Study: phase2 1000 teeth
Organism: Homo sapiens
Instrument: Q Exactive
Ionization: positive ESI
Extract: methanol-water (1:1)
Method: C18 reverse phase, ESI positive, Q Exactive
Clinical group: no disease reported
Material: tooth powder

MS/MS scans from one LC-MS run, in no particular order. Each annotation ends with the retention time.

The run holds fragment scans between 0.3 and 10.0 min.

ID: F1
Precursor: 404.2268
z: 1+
105.0334 = 16; 113.0596 = 999 "C6H9O2+"
115.0752 = 72 "C6H11O2+"; 127.0752 = 101 "C7H11O2+"
141.0907 = 17; 155.1064 = 23
169.0858 = 27; 171.1015 = 91 "C9H15O3+"
211.0965 = 11; 213.1120 = 119 "C11H17O4+"
Interpretation: Likely formula C19H30O8 ([M+NH4]+, ion C19H34NO8+). Likely class: Carboxylic acids and derivatives. Observed at 4.6 min.

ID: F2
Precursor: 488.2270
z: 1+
87.0440 = 22; 91.0542 = 202 "C7H7+"
107.0486 = 12; 107.0855 = 14
109.1011 = 60 "C8H13+"; 113.0596 = 311 "C6H9O2+"
117.0696 = 17; 121.1004 = 12
127.0751 = 22; 133.0646 = 13
135.0802 = 60 "C9H11O+"; 139.1111 = 12
141.0909 = 38; 143.0702 = 243 "C7H11O3+"
145.0645 = 32; 145.1010 = 30
155.0854 = 16; 167.1066 = 53 "C10H15O2+"
173.0960 = 230 "C12H13O+"; 175.1114 = 16
186.1276 = 32; 191.1065 = 16
193.0860 = 57 "C11H13O3+"; 203.1065 = 11
214.1593 = 37; 235.0964 = 999 "C13H15O4+"
241.1054 = 13; 242.1538 = 223 "C16H20NO+"
261.1118 = 32; 277.1421 = 12
288.1588 = 14; 311.1270 = 75 "C19H19O4+"
312.1302 = 14; 314.1754 = 20
335.1438 = 13; 453.1885 = 17
Interpretation: Ion formula C26H34NO8+; adduct and structure open. Likely class: Benzene and substituted derivatives. Observed at 4.8 min.

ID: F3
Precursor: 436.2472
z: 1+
91.0541 = 9; 101.0597 = 15
107.0490 = 39 "C7H7O+"; 113.0596 = 47 "C6H9O2+"
119.0728 = 16; 120.0806 = 133 "C8H10N+"
131.0727 = 9; 132.0806 = 13
133.0647 = 9; 134.0962 = 81 "C9H12N+"
135.0802 = 321 "C9H11O+"; 144.0806 = 35 "C10H10N+"
145.0886 = 37; 146.0962 = 58 "C10H12N+"
147.0805 = 7; 147.1041 = 9
148.1119 = 21; 151.0988 = 13
152.1068 = 47 "C9H14NO+"; 157.0885 = 10
160.1122 = 11; 161.0962 = 7
162.0914 = 8; 162.1276 = 14
164.1069 = 528 "C10H14NO+"; 172.1119 = 37 "C12H14N+"
173.0954 = 13; 190.1223 = 198 "C12H16NO+"
208.1329 = 48 "C12H18NO2+"; 241.1021 = 9
242.1079 = 12; 267.1374 = 145 "C18H19O2+"
284.1643 = 6; 342.2062 = 27 "C21H28NO3+"
418.2370 = 28 "C27H32NO3+"; 436.2487 = 999 "precursor"
Interpretation: Likely formula C27H33NO4 ([M+H]+, ion C27H34NO4+). Observed at 4.3 min.

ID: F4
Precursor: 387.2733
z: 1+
81.0699 = 283 "C6H9+"; 93.0698 = 148 "C7H9+"
95.0854 = 364 "C7H11+"; 97.0647 = 211 "C6H9O+"
97.1011 = 140 "C7H13+"; 99.0802 = 139 "C6H11O+"
107.0854 = 430 "C8H11+"; 109.1010 = 148 "C8H13+"
119.0854 = 115 "C9H11+"; 121.1010 = 370 "C9H13+"
123.0802 = 157 "C8H11O+"; 125.0595 = 268 "C7H9O2+"
125.0959 = 233 "C8H13O+"; 133.1009 = 116 "C10H13+"
137.0959 = 164 "C9H13O+"; 139.1115 = 147 "C9H15O+"
143.0701 = 245 "C7H11O3+"; 143.1065 = 267 "C8H15O2+"
147.1165 = 122 "C11H15+"; 149.1323 = 245 "C11H17+"
157.0858 = 999 "C8H13O3+"; 159.1168 = 102 "C12H15+"
165.0909 = 129 "C10H13O2+"; 165.1273 = 109 "C11H17O+"
173.1322 = 118 "C13H17+"; 177.1272 = 256 "C12H17O+"
183.1377 = 151 "C11H19O2+"; 197.1169 = 728 "C11H17O3+"
201.1634 = 143 "C15H21+"; 209.1534 = 128 "C13H21O2+"
227.1640 = 106 "C13H23O3+"; 289.2153 = 94 "C19H29O2+"
325.2364 = 140 "C19H33O4+"; 351.2525 = 111 "C21H35O4+"
369.2633 = 119 "C21H37O5+"; 387.2741 = 242 "precursor"
Interpretation: Likely formula C21H38O6 ([M+H]+, ion C21H39O6+). Observed at 4.5 min.

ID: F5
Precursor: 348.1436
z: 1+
91.0542 = 77 "C7H7+"; 113.0596 = 85 "C6H9O2+"
121.0283 = 562 "C7H5O2+"; 123.0439 = 28
131.0489 = 25; 133.0285 = 10
133.0648 = 20; 134.0964 = 23
139.0388 = 357 "C7H7O3+"; 147.0438 = 20
147.0804 = 86 "C10H11O+"; 151.0391 = 58 "C8H7O3+"
175.0753 = 356 "C11H11O2+"; 193.0858 = 999 "C11H13O3+"
196.1119 = 29; 261.1125 = 10
313.1053 = 46 "C18H17O5+"
Interpretation: Likely formula C18H18O6 ([M+NH4]+, ion C18H22NO6+). Likely class: Benzene and substituted derivatives. Observed at 4.5 min.
Possible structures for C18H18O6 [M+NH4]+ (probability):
- 2-[4-(2-carboxyphenoxy)butoxy]benzoic acid, O=C(O)c1ccccc1OCCCCOc1ccccc1C(=O)O 0.08
- 4-[4-(4-carboxyphenoxy)butoxy]benzoic acid, O=C(O)c1ccc(OCCCCOc2ccc(C(=O)O)cc2)cc1 0.03
- not listed 0.89

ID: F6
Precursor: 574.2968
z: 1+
85.0284 = 28; 87.0441 = 57 "C4H7O2+"
89.0598 = 13; 91.0542 = 26
107.0488 = 18; 113.0231 = 92 "C5H5O3+"
113.0596 = 221 "C6H9O2+"; 126.0912 = 14
133.0648 = 37; 133.0863 = 13
135.0803 = 313 "C9H11O+"; 143.0702 = 999 "C7H11O3+"
143.1176 = 17; 151.0756 = 15
161.0960 = 29; 163.0757 = 15
173.0959 = 476 "C12H13O+"; 177.0909 = 13
181.0862 = 12; 187.0599 = 238 "C8H11O5+"
191.1063 = 87 "C12H15O2+"; 193.1217 = 31
209.1170 = 146 "C12H17O3+"; 211.0963 = 718 "C11H15O4+"
223.0962 = 51 "C12H15O4+"; 243.1347 = 34
251.0913 = 39; 259.1325 = 50 "C16H19O3+"
277.1430 = 115 "C16H21O4+"; 303.1230 = 13
305.1519 = 33; 311.1595 = 110
321.1329 = 113 "C17H21O6+"; 339.1443 = 11
471.2323 = 33; 539.2619 = 78 "C31H39O8+"
Interpretation: C31H44NO9+ fits the precursor and fragments; [M+NH4]+ of C31H40O9. Structure not assigned. Observed at 4.4 min.

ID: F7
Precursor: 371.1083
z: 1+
91.0541 = 120 "C7H7+"; 95.0490 = 20
106.0650 = 29; 109.0647 = 210 "C7H9O+"
119.0602 = 78 "C7H7N2+"; 134.0963 = 13
154.0320 = 66 "C7H8NOS+"; 154.0775 = 90
155.0159 = 999 "C7H7O2S+"; 173.0266 = 10
182.0632 = 166 "C9H12NOS+"; 198.0580 = 57 "C9H12NO2S+"
198.9345 = 14; 200.0737 = 12
214.9449 = 17; 216.9452 = 23
274.9809 = 11; 276.9813 = 19
354.0825 = 142 "C16H20NO4S2+"
Interpretation: Likely formula C16H19NO4S2 ([M+NH4]+, ion C16H23N2O4S2+). Observed at 5.1 min.
Possible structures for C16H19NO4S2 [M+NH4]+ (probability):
- CCN(S(=O)(=O)c1ccc(C)cc1)S(=O)(=O)c1ccc(C)cc1 0.49
- CCN(S(=O)(=O)c1ccccc1C)S(=O)(=O)c1ccccc1C 0.10
- not listed 0.41

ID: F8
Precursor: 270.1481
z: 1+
91.0540 = 141 "C7H7+"; 119.0726 = 129 "C8H9N+•"
132.0805 = 28; 134.0960 = 999 "C9H12N+"
152.1066 = 65 "C9H14NO+"; 163.0749 = 399 "C10H11O2+"
270.1479 = 46 "precursor"
Interpretation: Likely formula C17H19NO2 ([M+H]+, ion C17H20NO2+). Observed at 4.5 min.
Possible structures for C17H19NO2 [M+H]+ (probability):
- CCc1ccc(CCOC(=O)Cc2ccccc2)nc1 (in silico) 0.10
- not listed 0.90

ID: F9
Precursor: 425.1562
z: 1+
121.0282 = 16; 139.0387 = 14
193.0857 = 19; 215.0676 = 37
233.0781 = 206 "C11H14NaO4+"; 287.1246 = 11
305.1351 = 999 "C15H22NaO5+"; 425.1565 = 240 "precursor"
Interpretation: Likely formula C22H26O7 ([M+Na]+, ion C22H26NaO7+). Observed at 4.9 min.

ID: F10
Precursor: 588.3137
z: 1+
87.0441 = 11; 91.0541 = 26
99.0803 = 136 "C6H11O+"; 107.0491 = 21
109.0648 = 10; 113.0595 = 999 "C6H9O2+"
127.0751 = 330 "C7H11O2+"; 135.0438 = 93 "C8H7O2+"
135.0802 = 120 "C9H11O+"; 143.0701 = 384 "C7H11O3+"
151.0752 = 65 "C9H11O2+"; 153.0909 = 29
157.0859 = 16; 173.0959 = 148 "C12H13O+"
179.0700 = 183 "C10H11O3+"; 191.1064 = 34
201.1116 = 26; 209.1169 = 46 "C12H17O3+"
259.1315 = 11; 261.1114 = 13
267.1372 = 20; 277.1426 = 76 "C16H21O4+"
305.1524 = 11; 311.1263 = 12
397.1852 = 89 "C20H29O8+"; 553.2789 = 38
Interpretation: Likely formula C32H42O9 ([M+NH4]+, ion C32H46NO9+). Likely class: Benzene and substituted derivatives. Observed at 5.0 min.

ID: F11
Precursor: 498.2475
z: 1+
79.0544 = 14; 91.0540 = 11
95.0492 = 23; 105.0334 = 801 "C7H5O+"
107.0489 = 21; 113.0596 = 68 "C6H9O2+"
123.0440 = 60 "C7H7O2+"; 135.0802 = 362 "C9H11O+"
143.0703 = 19; 161.0959 = 20
173.0959 = 124 "C12H13O+"; 179.0701 = 999 "C10H11O3+"
191.1066 = 45 "C12H15O2+"; 209.1170 = 596 "C12H17O3+"
313.1428 = 106 "C19H21O4+"; 463.2101 = 26
Interpretation: Likely formula C28H32O7 ([M+NH4]+, ion C28H36NO7+). Observed at 4.4 min.
Possible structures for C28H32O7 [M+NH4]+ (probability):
- CC(C)(c1ccc(OCC(O)CO)cc1)c1ccc(OCC(O)COC(=O)c2ccccc2)cc1 (in silico) 0.22
- not listed 0.78

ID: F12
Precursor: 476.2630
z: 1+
83.0492 = 628 "C5H7O+"; 85.0648 = 14
91.0542 = 52 "C7H7+"; 101.0595 = 18
105.0334 = 48 "C7H5O+"; 107.0490 = 45 "C7H7O+"
113.0595 = 336 "C6H9O2+"; 115.0753 = 11
127.0752 = 14; 133.0647 = 27
135.0802 = 738 "C9H11O+"; 136.0837 = 15
143.0702 = 91 "C7H11O3+"; 155.0701 = 11
157.0858 = 999 "C8H13O3+"; 161.0959 = 47 "C11H13O+"
173.0959 = 310 "C12H13O+"; 174.0993 = 24
175.1115 = 17; 177.0909 = 15
191.1062 = 108 "C12H15O2+"; 193.0859 = 15
207.1014 = 11; 209.1170 = 966 "C12H17O3+"
217.1222 = 142 "C14H17O2+"; 219.1228 = 15
223.1326 = 12; 235.0955 = 15
291.1582 = 135 "C17H23O4+"; 311.1293 = 24
323.1123 = 11; 341.1745 = 19
349.1792 = 15; 441.2250 = 51 "C26H33O6+"
447.3475 = 16
Interpretation: Likely formula C26H34O7 ([M+NH4]+, ion C26H38NO7+). Likely class: Benzene and substituted derivatives. Observed at 4.2 min.

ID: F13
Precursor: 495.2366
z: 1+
87.0440 = 70 "C4H7O2+"; 91.0539 = 14
107.0490 = 25; 117.0697 = 32
128.0618 = 13; 129.0698 = 10
131.0489 = 32; 133.0645 = 39
135.0438 = 60 "C8H7O2+"; 135.0802 = 30
143.0701 = 999 "C7H11O3+"; 145.0645 = 98 "C10H9O+"
145.1010 = 24; 147.0801 = 33
149.0596 = 20; 158.0723 = 15
159.0802 = 32; 171.0802 = 177 "C12H11O+"
173.0958 = 529 "C12H13O+"; 259.1323 = 74 "C16H19O3+"
275.1270 = 30
Interpretation: Ion formula C29H35O7+; adduct and structure open. Observed at 5.2 min.

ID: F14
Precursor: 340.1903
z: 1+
91.0541 = 52 "C7H7+"; 105.0697 = 7
113.0595 = 8; 132.0807 = 8
144.0797 = 12; 158.0962 = 27 "C11H12N+"
159.1040 = 15; 163.0754 = 13
174.0912 = 16; 176.1065 = 7
178.1222 = 9; 186.0912 = 42 "C12H12NO+"
187.0989 = 217 "C12H13NO+•"; 204.1017 = 243 "C12H14NO2+"
204.1384 = 7; 205.1096 = 480 "C12H15NO2+•"
218.1174 = 29 "C13H16NO2+"; 231.1257 = 12
249.1355 = 46; 250.1585 = 49 "C18H20N+"
268.1696 = 12; 278.1532 = 208 "C19H20NO+"
294.1847 = 9; 295.1558 = 69 "C19H21NO2+•"
296.1637 = 549 "C19H22NO2+"; 312.1943 = 20
322.1796 = 21; 340.1903 = 999 "precursor"
Interpretation: Ion formula C21H26NO3+; adduct and structure open. Observed at 4.7 min.

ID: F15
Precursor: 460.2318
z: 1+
83.0493 = 15; 87.0441 = 34
91.0541 = 69 "C7H7+"; 95.0854 = 66 "C7H11+"
107.0489 = 18; 107.0853 = 35
109.0648 = 20; 113.0596 = 999 "C6H9O2+"
113.0959 = 29; 119.0854 = 652 "C9H11+"
123.0803 = 109 "C8H11O+"; 129.0545 = 14
133.0648 = 32; 135.0803 = 402 "C9H11O+"
141.0907 = 40 "C8H13O2+"; 143.0702 = 512 "C7H11O3+"
151.0753 = 85 "C9H11O2+"; 167.1068 = 23
169.0859 = 14; 173.0959 = 76 "C12H13O+"
189.0908 = 188 "C12H13O2+"; 191.1063 = 34
193.0859 = 29; 195.1014 = 17
197.1166 = 28; 207.1015 = 623 "C12H15O3+"
209.1168 = 88 "C12H17O3+"; 225.1120 = 18
269.1385 = 43 "C14H21O5+"; 275.1282 = 29
277.1426 = 63 "C16H21O4+"; 281.1375 = 19
311.1266 = 46 "C19H19O4+"; 391.1455 = 46
415.2101 = 24; 425.1958 = 14
Interpretation: Likely formula C25H30O7 ([M+NH4]+, ion C25H34NO7+). Likely class: Benzene and substituted derivatives. Observed at 4.6 min.
